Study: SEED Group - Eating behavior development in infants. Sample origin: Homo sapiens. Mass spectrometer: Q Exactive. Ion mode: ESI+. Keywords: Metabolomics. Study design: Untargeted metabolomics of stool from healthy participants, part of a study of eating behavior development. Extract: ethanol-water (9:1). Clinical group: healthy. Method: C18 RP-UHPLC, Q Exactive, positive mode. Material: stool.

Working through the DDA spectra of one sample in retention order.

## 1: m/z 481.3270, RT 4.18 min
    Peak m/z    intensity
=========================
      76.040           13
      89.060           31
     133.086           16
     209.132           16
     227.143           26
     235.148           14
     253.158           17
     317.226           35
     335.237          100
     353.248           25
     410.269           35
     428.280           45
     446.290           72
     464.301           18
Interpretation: Composition C26H45N2O6+; not identified further. Likely class: Steroids and steroid derivatives. Confidence 1.00.
Assigned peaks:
  76.040 = C2H6NO2+
  209.132 = C16H17+
  227.143 = C16H19O+
  235.148 = C18H19+
  253.158 = C18H21O+
  317.226 = C24H29+ loss of C2H16N2O6
  335.237 = C24H31O+ loss of C2H14N2O5
  353.248 = C24H33O2+ loss of C2H12N2O4
  410.269 = C26H36NO3+ loss of H9NO3
  428.280 = C26H38NO4+ loss of 2 H2O + NH3
  446.290 = C26H40NO5+ loss of H2O + NH3
  464.301 = C26H42NO6+ loss of NH3

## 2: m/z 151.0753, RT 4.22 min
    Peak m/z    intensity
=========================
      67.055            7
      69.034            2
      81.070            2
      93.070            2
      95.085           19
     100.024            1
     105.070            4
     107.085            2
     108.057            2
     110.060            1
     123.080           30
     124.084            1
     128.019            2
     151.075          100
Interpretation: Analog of 4-Methylcatechol (Cc1ccc(O)c(O)c1); mass difference +26.0157, +C2H2. That gives C9H10O2 ([M+H]+). Suggests C2H2 more (two carbons and a double bond). The formula is firmer than the structure.
Assigned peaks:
  67.055 = C5H7+ loss of C4H4O2
  69.034 = C4H5O+ loss of C5H6O
  81.070 = C6H9+ loss of C3H2O2
  93.070 = C7H9+ loss of C2H2O2
  95.085 = C7H11+ loss of C2O2
  105.070 = C8H9+ loss of CH2O2
  107.085 = C8H11+ loss of CO2
  123.080 = C8H11O+ loss of CO
  151.075 = precursor

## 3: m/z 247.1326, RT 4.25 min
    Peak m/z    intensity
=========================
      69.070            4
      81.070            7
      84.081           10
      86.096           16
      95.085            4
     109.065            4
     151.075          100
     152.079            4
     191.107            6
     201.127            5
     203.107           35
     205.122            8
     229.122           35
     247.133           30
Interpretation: Formula only (level 4): ion C15H19O3+; adduct uncertain.
Assigned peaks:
  81.070 = C6H9+ loss of C9H10O3
  109.065 = C7H9O+ loss of C8H10O2
  151.075 = C9H11O2+ loss of C6H8O
  191.107 = C12H15O2+ loss of C3H4O
  201.127 = C14H17O+ loss of CH2O2
  203.107 = C13H15O2+ loss of C2H4O
  205.122 = C13H17O2+ loss of C2H2O
  229.122 = C15H17O2+ loss of H2O
  247.133 = precursor

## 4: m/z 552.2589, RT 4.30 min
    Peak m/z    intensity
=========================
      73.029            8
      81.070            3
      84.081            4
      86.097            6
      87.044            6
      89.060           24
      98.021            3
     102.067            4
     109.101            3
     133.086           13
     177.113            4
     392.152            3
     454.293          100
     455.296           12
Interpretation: Likely formula C26H43NO8S ([M+Na]+, ion C26H43NNaO8S+). Likely class: Steroids and steroid derivatives. Confidence 0.91.
Assigned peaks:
  73.029 = C3H5O2+
  86.097 = C5H12N+
  87.044 = C4H7O2+
  89.060 = C4H9O2+
  177.113 = C8H17O4+
  454.293 = C26H41NNaO4+ loss of H2O4S

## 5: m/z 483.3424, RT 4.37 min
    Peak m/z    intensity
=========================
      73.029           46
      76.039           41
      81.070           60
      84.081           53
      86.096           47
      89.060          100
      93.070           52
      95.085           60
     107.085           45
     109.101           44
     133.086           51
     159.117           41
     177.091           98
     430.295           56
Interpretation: Best ion formula, uncertain: C26H47N2O6+. Confidence 0.79.
Assigned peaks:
  73.029 = C3H5O2+
  76.039 = C2H6NO2+
  81.070 = C6H9+
  84.081 = C5H10N+
  86.096 = C5H12N+
  93.070 = C7H9+
  95.085 = C7H11+
  107.085 = C8H11+
  109.101 = C8H13+
  159.117 = C12H15+
  177.091 = C11H13O2+
  430.295 = C26H40NO4+ loss of 2 H2O + NH3

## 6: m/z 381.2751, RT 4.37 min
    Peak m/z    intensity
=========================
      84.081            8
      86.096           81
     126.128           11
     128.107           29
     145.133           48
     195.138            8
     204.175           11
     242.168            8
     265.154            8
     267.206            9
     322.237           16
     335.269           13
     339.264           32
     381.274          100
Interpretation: Ion C21H37N2O4+; neutral C21H36N2O4, RDBE 5; structure open.
Assigned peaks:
  84.081 = C5H10N+
  86.096 = C5H12N+
  126.128 = C8H16N+
  128.107 = C7H14NO+
  145.133 = C7H17N2O+
  195.138 = C12H19O2+ loss of C9H18N2O2
  204.175 = C14H22N+ loss of C7H15NO4
  265.154 = C14H21N2O3+ loss of C7H16O
  267.206 = C15H27N2O2+ loss of C6H10O2
  322.237 = C19H32NO3+ loss of C2H5NO
  335.269 = C20H35N2O2+ loss of CH2O2
  339.264 = C19H35N2O3+ loss of C2H2O
  381.274 = precursor

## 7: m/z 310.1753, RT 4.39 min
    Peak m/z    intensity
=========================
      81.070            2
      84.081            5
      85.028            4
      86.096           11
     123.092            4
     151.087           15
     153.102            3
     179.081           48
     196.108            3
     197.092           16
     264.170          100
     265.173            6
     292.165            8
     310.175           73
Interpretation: Likely formula C15H23N3O4 ([M+H]+, ion C15H24N3O4+). Likely class: Carboxylic acids and derivatives. Confidence 0.74.
Assigned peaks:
  84.081 = C5H10N+
  85.028 = C4H5O2+
  86.096 = C5H12N+
  151.087 = C8H11N2O+ loss of C7H13NO3
  179.081 = C9H11N2O2+ loss of C6H13NO2
  197.092 = C9H13N2O3+ loss of C6H11NO
  264.170 = C14H22N3O2+ loss of CH2O2
  292.165 = C15H22N3O3+ loss of H2O
  310.175 = precursor

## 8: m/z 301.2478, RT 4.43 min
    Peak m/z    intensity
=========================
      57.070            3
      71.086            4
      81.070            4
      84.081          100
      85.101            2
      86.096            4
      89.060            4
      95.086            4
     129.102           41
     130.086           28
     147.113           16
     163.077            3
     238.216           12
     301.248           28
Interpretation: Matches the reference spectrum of Lys-C10:0. Formula C16H32N2O3, ion [M+H]+, structure CCCCCCCCCC(=O)NC(CCCCN)C(=O)O. The spectrum does not separate it from C10:0 N-Acyl Lysine (CCCCCCCCCC(=O)NCCCCC(N)C(=O)O).
Assigned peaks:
  57.070 = C4H9+
  71.086 = C5H11+
  81.070 = C6H9+
  84.081 = C5H10N+
  85.101 = C6H13+
  95.086 = C7H11+
  129.102 = C6H13N2O+ loss of C10H20O2
  130.086 = C6H12NO2+ loss of C10H21NO
  147.113 = C6H15N2O2+ loss of C10H18O
  238.216 = C15H28NO+ loss of CH5NO2
  301.248 = precursor

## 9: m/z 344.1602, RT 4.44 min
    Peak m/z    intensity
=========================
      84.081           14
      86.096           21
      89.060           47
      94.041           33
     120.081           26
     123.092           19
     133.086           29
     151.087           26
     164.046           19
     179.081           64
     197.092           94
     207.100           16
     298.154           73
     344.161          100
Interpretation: Likely formula C18H21N3O4 ([M+H]+, ion C18H22N3O4+). Likely class: Carboxylic acids and derivatives. Confidence 0.89.
Assigned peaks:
  84.081 = C5H10N+
  86.096 = C5H12N+
  94.041 = C6H6O+•
  120.081 = C8H10N+
  123.092 = C7H11N2+
  151.087 = C8H11N2O+ loss of C10H11NO3
  164.046 = C7H6N3O2+ loss of C11H16O2
  179.081 = C9H11N2O2+ loss of C9H11NO2
  197.092 = C9H13N2O3+ loss of C9H9NO
  207.100 = C10H13N3O2+•
  298.154 = C17H20N3O2+ loss of CH2O2
  344.161 = precursor

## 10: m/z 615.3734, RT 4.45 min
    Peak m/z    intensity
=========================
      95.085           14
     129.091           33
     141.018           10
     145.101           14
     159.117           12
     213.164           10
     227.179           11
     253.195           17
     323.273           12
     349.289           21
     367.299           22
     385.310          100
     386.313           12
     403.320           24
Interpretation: Likely formula C32H54O11 ([M+H]+, ion C32H55O11+). Likely class: Steroids and steroid derivatives. Confidence 0.93.
Assigned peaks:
  95.085 = C7H11+
  129.091 = C7H13O2+
  141.018 = C6H5O4+
  145.101 = C11H13+
  159.117 = C12H15+
  213.164 = C16H21+
  227.179 = C17H23+
  253.195 = C19H25+
  323.273 = C24H35+
  385.310 = C26H41O2+
  403.320 = C26H43O3+

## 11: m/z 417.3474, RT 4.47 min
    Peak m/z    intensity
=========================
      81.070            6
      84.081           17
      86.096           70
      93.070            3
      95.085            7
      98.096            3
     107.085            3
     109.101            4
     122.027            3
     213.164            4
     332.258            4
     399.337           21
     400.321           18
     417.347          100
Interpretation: Best ion formula, uncertain: C26H45N2O2+. Confidence 0.51.
Assigned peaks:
  81.070 = C6H9+
  84.081 = C5H10N+
  86.096 = C5H12N+
  95.085 = C7H11+
  107.085 = C8H11+
  109.101 = C8H13+
  213.164 = C16H21+
  332.258 = C21H34NO2+ loss of C5H11N
  399.337 = C26H43N2O+ loss of H2O
  400.321 = C26H42NO2+ loss of NH3
  417.347 = precursor

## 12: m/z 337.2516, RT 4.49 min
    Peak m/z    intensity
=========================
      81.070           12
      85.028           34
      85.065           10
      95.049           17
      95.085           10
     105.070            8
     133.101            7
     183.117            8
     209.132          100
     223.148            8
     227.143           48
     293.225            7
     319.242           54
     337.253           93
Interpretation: Best ion formula, uncertain: C24H33O+. Confidence 0.80.
Assigned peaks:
  81.070 = C6H9+
  85.065 = C5H9O+
  95.049 = C6H7O+
  95.085 = C7H11+
  105.070 = C8H9+
  183.117 = C14H15+ loss of C10H18O
  209.132 = C16H17+ loss of C8H16O
  223.148 = C17H19+ loss of C7H14O
  227.143 = C16H19O+ loss of C8H14
  293.225 = C22H29+ loss of C2H4O
  319.242 = C24H31+ loss of H2O
  337.253 = precursor

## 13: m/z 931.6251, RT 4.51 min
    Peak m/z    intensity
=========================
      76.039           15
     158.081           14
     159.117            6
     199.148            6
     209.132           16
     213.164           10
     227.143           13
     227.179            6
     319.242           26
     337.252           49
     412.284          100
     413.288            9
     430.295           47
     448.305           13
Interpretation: Composition C52H87N2O12+; not identified further. Likely class: Steroids and steroid derivatives. Confidence 1.00.
Chance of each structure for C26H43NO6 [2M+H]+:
  glycocholic acid, CC(CCC(=O)NCC(=O)O)C1CCC2C3C(O)CC4CC(O)CCC4(C)C3CC(O)C12C 0.30
  CC(CCC(=O)NCC(=O)O)C1CCC2C3(O)CCC4CC(O)CCC4(C)C3CC(O)C12C 0.08
  glycohyocholic acid, CC(CCC(=O)NCC(=O)O)C1CCC2C3C(O)C(O)C4CC(O)CCC4(C)C3CCC12C 0.05
  none of these 0.57
Assigned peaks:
  76.039 = C2H6NO2+
  158.081 = C7H12NO3+
  159.117 = C12H15+
  199.148 = C15H19+
  209.132 = C16H17+
  213.164 = C16H21+
  227.143 = C16H19O+
  227.179 = C17H23+
  319.242 = C24H31+
  337.252 = C24H33O+
  412.284 = C26H38NO3+
  430.295 = C26H40NO4+
  448.305 = C26H42NO5+

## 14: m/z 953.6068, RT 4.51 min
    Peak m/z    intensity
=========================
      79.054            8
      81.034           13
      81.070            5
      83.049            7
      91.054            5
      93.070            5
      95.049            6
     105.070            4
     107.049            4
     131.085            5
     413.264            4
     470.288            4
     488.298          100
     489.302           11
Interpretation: Composition C52H86N2NaO12+; not identified further. This ion alone may not settle the call. Confidence 0.98.
Assigned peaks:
  79.054 = C6H7+
  81.034 = C5H5O+
  81.070 = C6H9+
  83.049 = C5H7O+
  91.054 = C7H7+
  93.070 = C7H9+
  95.049 = C6H7O+
  131.085 = C10H11+
  488.298 = C26H43NNaO6+

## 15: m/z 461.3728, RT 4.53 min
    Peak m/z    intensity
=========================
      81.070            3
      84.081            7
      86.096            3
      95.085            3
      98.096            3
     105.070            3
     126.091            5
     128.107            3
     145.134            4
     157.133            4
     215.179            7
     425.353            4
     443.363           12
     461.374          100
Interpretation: Composition C28H49N2O3+; not identified further. Confidence 0.94.
Chance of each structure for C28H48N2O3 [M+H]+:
  CC(=O)NCCCCCNC1CC2(C)C(CCC3C2CCC2(C)C(C(C)=O)CCC32)CC1O (in silico) 0.12
  CC12CC(N3CCOCC3)C(O)CC1CCC1C2CCC2(C)C(O)C(N3CCCCC3)CC12 0.09
  CC(=O)NCCCCCNCC(=O)C1CCC2C3CCC4CC(O)CCC4(C)C3CCC12C (in silico) 0.03
  none of these 0.76
Assigned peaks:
  81.070 = C6H9+
  84.081 = C5H10N+
  86.096 = C5H12N+
  95.085 = C7H11+
  98.096 = C6H12N+
  105.070 = C8H9+
  126.091 = C7H12NO+
  128.107 = C7H14NO+
  145.134 = C7H17N2O+
  157.133 = C8H17N2O+
  215.179 = C16H23+
  425.353 = C28H45N2O+ loss of 2 H2O
  443.363 = C28H47N2O2+ loss of H2O
  461.374 = precursor

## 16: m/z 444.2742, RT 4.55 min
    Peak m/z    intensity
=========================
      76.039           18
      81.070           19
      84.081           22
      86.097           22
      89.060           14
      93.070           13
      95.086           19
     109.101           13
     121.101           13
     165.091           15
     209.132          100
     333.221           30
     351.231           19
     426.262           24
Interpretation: Best ion formula, uncertain: C26H38NO5+. Confidence 0.70.
Assigned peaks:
  76.039 = C2H6NO2+
  81.070 = C6H9+
  84.081 = C5H10N+
  86.097 = C5H12N+
  93.070 = C7H9+
  95.086 = C7H11+
  109.101 = C8H13+
  121.101 = C9H13+
  165.091 = C10H13O2+
  209.132 = C16H17+
  333.221 = C24H29O+ loss of C2H9NO4
  351.231 = C24H31O2+ loss of C2H7NO3
  426.262 = C26H36NO4+ loss of H2O

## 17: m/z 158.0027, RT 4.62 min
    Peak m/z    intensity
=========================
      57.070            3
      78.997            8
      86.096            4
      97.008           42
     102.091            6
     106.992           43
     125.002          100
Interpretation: Unassigned.

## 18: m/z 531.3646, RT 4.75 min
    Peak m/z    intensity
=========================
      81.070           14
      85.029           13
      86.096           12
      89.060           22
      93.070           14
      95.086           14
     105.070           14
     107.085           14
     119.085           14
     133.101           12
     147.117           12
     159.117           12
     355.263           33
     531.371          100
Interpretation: Not annotated.

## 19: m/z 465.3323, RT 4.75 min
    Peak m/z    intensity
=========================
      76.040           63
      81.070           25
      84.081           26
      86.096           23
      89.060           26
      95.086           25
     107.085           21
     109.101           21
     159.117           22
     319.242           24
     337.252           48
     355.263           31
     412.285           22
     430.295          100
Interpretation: Likely formula C26H41NO5 ([M+NH4]+, ion C26H45N2O5+). Likely class: Steroids and steroid derivatives. Confidence 0.97.
Chance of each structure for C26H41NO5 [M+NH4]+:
  7-oxo-glycolithocholate, CC(CCC(=O)NCC(=O)O)C1CCC2C3C(=O)CC4CC(O)CCC4(C)C3CCC12C 0.47
  none of these 0.53
Assigned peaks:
  76.040 = C2H6NO2+
  81.070 = C6H9+
  84.081 = C5H10N+
  86.096 = C5H12N+
  95.086 = C7H11+
  107.085 = C8H11+
  109.101 = C8H13+
  159.117 = C12H15+
  319.242 = C24H31+ loss of C2H14N2O5
  337.252 = C24H33O+ loss of C2H12N2O4
  355.263 = C24H35O2+ loss of C2H10N2O3
  412.285 = C26H38NO3+ loss of 2 H2O + NH3
  430.295 = C26H40NO4+ loss of H2O + NH3

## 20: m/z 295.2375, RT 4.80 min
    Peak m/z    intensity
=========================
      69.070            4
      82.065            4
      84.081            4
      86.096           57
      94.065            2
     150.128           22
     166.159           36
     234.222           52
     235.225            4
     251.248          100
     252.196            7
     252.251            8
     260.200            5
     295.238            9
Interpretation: Best ion formula, uncertain: C17H31N2O2+. Confidence 0.53.
Assigned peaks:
  86.096 = C5H12N+
  150.128 = C10H16N+ loss of C7H15NO2
  166.159 = C11H20N+ loss of C6H11NO2
  234.222 = C16H28N+ loss of CH3NO2
  251.248 = C16H31N2+ loss of CO2
  252.196 = C15H26NO2+ loss of C2H5N
  260.200 = C17H26NO+ loss of H2O + NH3
  295.238 = precursor

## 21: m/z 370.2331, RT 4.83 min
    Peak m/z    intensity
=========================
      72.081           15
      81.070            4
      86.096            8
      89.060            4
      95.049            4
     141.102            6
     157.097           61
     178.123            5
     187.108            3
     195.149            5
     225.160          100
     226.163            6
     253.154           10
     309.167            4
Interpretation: Best ion formula, uncertain: C18H32N3O5+. Confidence 0.80.
Assigned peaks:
  72.081 = C4H10N+
  86.096 = C5H12N+
  141.102 = C7H13N2O+
  157.097 = C7H13N2O2+
  178.123 = C11H16NO+ loss of C7H16N2O4
  195.149 = C11H19N2O+ loss of C7H13NO4
  225.160 = C12H21N2O2+ loss of C6H11NO3
  253.154 = C13H21N2O3+ loss of C5H11NO2

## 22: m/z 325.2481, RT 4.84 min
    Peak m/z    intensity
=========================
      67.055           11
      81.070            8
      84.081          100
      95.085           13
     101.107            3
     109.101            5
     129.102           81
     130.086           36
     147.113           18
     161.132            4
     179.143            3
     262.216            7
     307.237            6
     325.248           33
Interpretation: Likely formula C18H32N2O3 ([M+H]+, ion C18H33N2O3+). Likely class: Carboxylic acids and derivatives. Confidence 0.91.
Assigned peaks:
  67.055 = C5H7+
  81.070 = C6H9+
  84.081 = C5H10N+
  95.085 = C7H11+
  109.101 = C8H13+
  129.102 = C6H13N2O+ loss of C12H20O2
  130.086 = C6H12NO2+ loss of C12H21NO
  147.113 = C6H15N2O2+ loss of C12H18O
  262.216 = C17H28NO+ loss of CH5NO2
  307.237 = C18H31N2O2+ loss of H2O
  325.248 = precursor

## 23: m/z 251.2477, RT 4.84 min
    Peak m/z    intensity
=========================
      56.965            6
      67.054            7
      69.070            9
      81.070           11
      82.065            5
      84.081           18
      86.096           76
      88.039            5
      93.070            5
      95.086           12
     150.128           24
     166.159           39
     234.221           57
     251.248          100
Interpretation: Composition C16H31N2+; not identified further. Confidence 0.95. Possibly an in-source product of 20.
Assigned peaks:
  67.054 = C5H7+ loss of C11H24N2
  69.070 = C5H9+ loss of C11H22N2
  81.070 = C6H9+ loss of C10H22N2
  82.065 = C5H8N+ loss of C11H23N
  84.081 = C5H10N+ loss of C11H21N
  86.096 = C5H12N+ loss of C11H19N
  93.070 = C7H9+ loss of C9H22N2
  95.086 = C7H11+ loss of C9H20N2
  150.128 = C10H16N+ loss of C6H15N
  166.159 = C11H20N+ loss of C5H11N
  234.221 = C16H28N+ loss of NH3
  251.248 = precursor

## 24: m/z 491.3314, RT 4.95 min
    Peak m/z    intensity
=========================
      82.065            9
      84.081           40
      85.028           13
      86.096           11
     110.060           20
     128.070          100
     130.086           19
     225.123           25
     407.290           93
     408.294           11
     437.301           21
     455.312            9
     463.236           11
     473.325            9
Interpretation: Likely formula C24H46N2O8 ([M+H]+, ion C24H47N2O8+). Confidence 0.95.
Chance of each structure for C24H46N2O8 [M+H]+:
  CCCCCCCCCCCC(=O)NC(CCCCNC1C(O)OC(CO)C(O)C1O)C(=O)O (in silico) 0.06
  CCCCCCCCCCCC(=O)NCCCCC(NCC(=O)C(O)C(O)C(O)CO)C(=O)O (in silico) 0.04
  none of these 0.90
Assigned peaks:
  82.065 = C5H8N+
  84.081 = C5H10N+
  85.028 = C4H5O2+
  86.096 = C5H12N+
  110.060 = C6H8NO+
  128.070 = C6H10NO2+
  130.086 = C6H12NO2+
  225.123 = C11H17N2O3+
  407.290 = C23H39N2O4+ loss of CH8O4
  437.301 = C24H41N2O5+ loss of 3 H2O
  455.312 = C24H43N2O6+ loss of 2 H2O

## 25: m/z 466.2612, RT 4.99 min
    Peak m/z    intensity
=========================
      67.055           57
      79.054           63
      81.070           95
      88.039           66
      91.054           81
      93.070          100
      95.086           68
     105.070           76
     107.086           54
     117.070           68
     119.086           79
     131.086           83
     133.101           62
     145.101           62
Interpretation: The ion is best explained as C25H40NO5S+.
Assigned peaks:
  67.055 = C5H7+
  79.054 = C6H7+
  81.070 = C6H9+
  88.039 = C3H6NO2+
  91.054 = C7H7+
  93.070 = C7H9+
  95.086 = C7H11+
  105.070 = C8H9+
  107.086 = C8H11+
  117.070 = C9H9+
  119.086 = C9H11+
  131.086 = C10H11+
  145.101 = C11H13+

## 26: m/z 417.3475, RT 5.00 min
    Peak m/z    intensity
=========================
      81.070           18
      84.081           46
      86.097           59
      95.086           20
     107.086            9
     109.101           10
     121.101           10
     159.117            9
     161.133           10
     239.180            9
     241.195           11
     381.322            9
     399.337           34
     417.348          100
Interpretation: Best ion formula, uncertain: C26H45N2O2+. Confidence 0.51.
Assigned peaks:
  81.070 = C6H9+
  84.081 = C5H10N+
  86.097 = C5H12N+
  95.086 = C7H11+
  107.086 = C8H11+
  109.101 = C8H13+
  121.101 = C9H13+
  159.117 = C12H15+
  161.133 = C12H17+
  241.195 = C18H25+ loss of C8H20N2O2
  399.337 = C26H43N2O+ loss of H2O
  417.348 = precursor

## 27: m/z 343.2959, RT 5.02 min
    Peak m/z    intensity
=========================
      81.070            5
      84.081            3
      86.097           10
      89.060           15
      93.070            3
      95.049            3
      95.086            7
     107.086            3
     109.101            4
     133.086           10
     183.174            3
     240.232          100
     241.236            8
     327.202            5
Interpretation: [M+H]+ of C19H38N2O3. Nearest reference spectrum Lauramidopropyl betaine, CCCCCCCCCCCC(=O)NCCC[N+](C)(C)CC(=O)[O-]; the fit is partial, so an isomer is as likely. Branching and double-bond position are not determined by this spectrum. Class: Carboxylic acids and derivatives.
Assigned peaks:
  81.070 = C6H9+
  95.086 = C7H11+
  109.101 = C8H13+
  183.174 = C12H23O+ loss of C7H16N2O2
  240.232 = C15H30NO+ loss of C4H9NO2

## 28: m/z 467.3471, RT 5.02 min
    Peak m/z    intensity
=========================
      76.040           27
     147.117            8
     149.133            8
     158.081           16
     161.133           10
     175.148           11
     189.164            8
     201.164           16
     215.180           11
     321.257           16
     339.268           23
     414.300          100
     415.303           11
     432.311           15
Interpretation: Level 3: C26H43NO5 | [M+NH4]+ | Glycoursodeoxycholic acid or isomer | CC(CCC(=O)NCC(=O)O)C1CCC2C3C(O)CC4CC(O)CCC4(C)C3CCC12C. (Steroids and steroid derivatives).
Assigned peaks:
  76.040 = C2H6NO2+
  147.117 = C11H15+
  149.133 = C11H17+
  158.081 = C7H12NO3+
  161.133 = C12H17+
  175.148 = C13H19+
  189.164 = C14H21+
  201.164 = C15H21+
  215.180 = C16H23+
  321.257 = C24H33+ loss of C2H14N2O5
  339.268 = C24H35O+ loss of C2H12N2O4
  414.300 = C26H40NO3+ loss of 2 H2O + NH3
  432.311 = C26H42NO4+ loss of H2O + NH3

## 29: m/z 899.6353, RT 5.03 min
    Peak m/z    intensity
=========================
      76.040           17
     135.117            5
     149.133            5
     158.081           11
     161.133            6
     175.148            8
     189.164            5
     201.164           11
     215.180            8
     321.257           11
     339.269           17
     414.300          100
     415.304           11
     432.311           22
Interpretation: Composition C52H87N2O10+; not identified further. Likely class: Steroids and steroid derivatives. Confidence 1.00.
Chance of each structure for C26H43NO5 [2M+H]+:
  glycodeoxycholic acid, CC(CCC(=O)NCC(=O)O)C1CCC2C3CCC4CC(O)CCC4(C)C3CC(O)C12C 0.30
  Glycoursodeoxycholic acid, CC(CCC(=O)NCC(=O)O)C1CCC2C3C(O)CC4CC(O)CCC4(C)C3CCC12C 0.29
  Glycohyodeoxycholic acid, CC(CCC(=O)NCC(=O)O)C1CCC2C3CC(O)C4CC(O)CCC4(C)C3CCC12C 0.04
  none of these 0.37
Assigned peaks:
  76.040 = C2H6NO2+
  135.117 = C10H15+
  149.133 = C11H17+
  158.081 = C7H12NO3+
  161.133 = C12H17+
  175.148 = C13H19+
  189.164 = C14H21+
  201.164 = C15H21+
  215.180 = C16H23+
  321.257 = C24H33+
  339.269 = C24H35O+
  414.300 = C26H40NO3+
  432.311 = C26H42NO4+

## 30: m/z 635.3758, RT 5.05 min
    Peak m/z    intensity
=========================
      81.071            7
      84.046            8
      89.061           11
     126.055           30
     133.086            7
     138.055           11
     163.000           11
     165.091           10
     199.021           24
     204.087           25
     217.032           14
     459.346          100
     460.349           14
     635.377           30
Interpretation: Likely formula C33H56O10 ([M+Na]+, ion C33H56NaO10+). Likely class: Steroids and steroid derivatives. This ion alone may not settle the call. Confidence 0.90.
Assigned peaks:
  163.000 = C6H4NaO4+
  165.091 = C10H13O2+
  199.021 = C6H8NaO6+
  217.032 = C6H10NaO7+
  459.346 = C27H48NaO4+ loss of C6H8O6
  635.377 = precursor

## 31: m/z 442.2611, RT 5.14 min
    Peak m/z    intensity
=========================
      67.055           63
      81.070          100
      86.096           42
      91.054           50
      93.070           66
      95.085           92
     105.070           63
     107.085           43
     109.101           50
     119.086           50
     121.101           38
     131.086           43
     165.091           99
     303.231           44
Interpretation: Likely formula C23H39NO5S ([M+H]+, ion C23H40NO5S+). Confidence 0.79.
Assigned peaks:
  67.055 = C5H7+
  81.070 = C6H9+
  86.096 = C5H12N+
  91.054 = C7H7+
  93.070 = C7H9+
  95.085 = C7H11+
  105.070 = C8H9+
  107.085 = C8H11+
  109.101 = C8H13+
  119.086 = C9H11+
  121.101 = C9H13+
  131.086 = C10H11+
  165.091 = C10H13O2+
  303.231 = C20H31O2+ loss of C3H9NO3S

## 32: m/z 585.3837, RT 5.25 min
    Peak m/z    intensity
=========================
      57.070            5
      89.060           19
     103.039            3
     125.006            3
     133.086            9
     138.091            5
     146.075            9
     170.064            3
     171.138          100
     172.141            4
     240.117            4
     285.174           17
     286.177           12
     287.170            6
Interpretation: Composition C28H57O12+; not identified further. Confidence 0.99.
Assigned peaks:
  57.070 = C4H9+
  89.060 = C4H9O2+
  171.138 = C10H19O2+

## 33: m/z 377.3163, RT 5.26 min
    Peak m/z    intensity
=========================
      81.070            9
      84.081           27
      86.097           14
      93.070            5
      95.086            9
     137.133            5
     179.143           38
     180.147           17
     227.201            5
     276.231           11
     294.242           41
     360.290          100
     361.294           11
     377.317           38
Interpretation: Composition C23H41N2O2+; not identified further. Confidence 0.99.
Assigned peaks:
  81.070 = C6H9+
  84.081 = C5H10N+
  86.097 = C5H12N+
  93.070 = C7H9+
  95.086 = C7H11+
  137.133 = C10H17+
  179.143 = C12H19O+ loss of C11H22N2O
  227.201 = C14H27O2+ loss of C9H14N2
  276.231 = C18H30NO+ loss of C5H11NO
  294.242 = C18H32NO2+ loss of C5H9N
  360.290 = C23H38NO2+ loss of NH3
  377.317 = precursor
